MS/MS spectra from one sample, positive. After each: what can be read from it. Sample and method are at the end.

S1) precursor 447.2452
strong (>30%): 70.065 [C4H8N+] 72.081 [C4H10N+] 86.096 [C5H12N+] 116.071 [C5H10NO2+] 201.123 [C9H17N2O3+] 219.134 [C9H19N2O4+] 229.119 [C10H17N2O4+]
medium (5-30%): 74.060 [C3H8NO+] 84.044 [C4H6NO+] 84.081 [C5H10N+] 85.028 [C4H5O2+] 91.057 102.055 [C4H8NO2+] 130.065 [C9H8N+] 175.034 [C5H7N2O5+] 187.072 [C7H11N2O4+] 187.144 [C9H19N2O2+] 331.785
Assignment: Ion C19H35N4O8+, likely [M+H]+ of C19H34N4O8; structure open. Class: Polypeptides. Confidence 0.97. RT 1.4 min.
Possible structures for C19H34N4O8 [M+H]+ (probability): CCC(C)C(NC(=O)C(CCC(=O)O)NC(=O)C(N)C(C)C)C(=O)NC(CO)C(=O)O (in silico): 0.16; other: 0.84

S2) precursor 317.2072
strong (>30%): 84.081 [C5H10N+] 128.071 [C6H10NO2+] 130.086 [C6H12NO2+] 203.103 [C8H15N2O4+] 317.210 [precursor]
medium (5-30%): 70.065 [C4H8N+] 72.081 [C4H10N+] 74.060 [C3H8NO+] 82.065 [C5H8N+] 86.096 [C5H12N+] 98.097 [C6H12N+] 116.071 [C5H10NO2+] 142.086 [C7H12NO2+] 147.113 [C6H15N2O2+] 173.128 [C8H17N2O2+] 201.123 [C9H17N2O3+] 216.123 [C10H18NO4+] 219.134 [C9H19N2O4+ (C6H10O lost)]
Assignment: Ion C15H29N2O5+, likely [M+H]+ of C15H28N2O5; structure open. Confidence 0.86. RT 1.4 min.

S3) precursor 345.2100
strong (>30%): 70.065 [C4H8N+] 72.081 [C4H10N+] 84.081 [C5H10N+] 86.097 [C5H12N+] 229.118 [C10H17N2O4+]
medium (5-30%): 84.044 [C4H6NO+] 102.055 [C4H8NO2+] 110.071 [C5H8N3+] 116.071 [C5H10NO2+] 129.102 [C6H13N2O+] 130.086 [C6H12NO2+] 175.120 [C6H15N4O2+] 178.072 [C6H12NO5+] 185.092 [C8H13N2O3+] 199.180 [C11H23N2O+] 201.124 [C9H17N2O3+] 266.260 345.212 [precursor]
Assignment: Ion C15H29N4O5+, likely [M+H]+ of C15H28N4O5; structure open. Confidence 0.94. RT 1.4 min.

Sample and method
Organism or sample type: Mus musculus
Instrument: Q Exactive
Preparation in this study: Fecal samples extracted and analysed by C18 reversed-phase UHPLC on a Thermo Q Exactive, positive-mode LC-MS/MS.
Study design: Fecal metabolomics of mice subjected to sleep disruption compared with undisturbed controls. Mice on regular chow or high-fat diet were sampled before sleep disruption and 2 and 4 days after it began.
This injection: strain: C57BL/6N; latitude and longitude as deposited: 42.06 N, 87.67 W; time: before sleep disruption; method: C18 RP UHPLC, Q Exactive, positive mode; treatment: control (no sleep disruption); material: feces; medium: regular chow diet
Dataset: ONR MouseStudy
Repository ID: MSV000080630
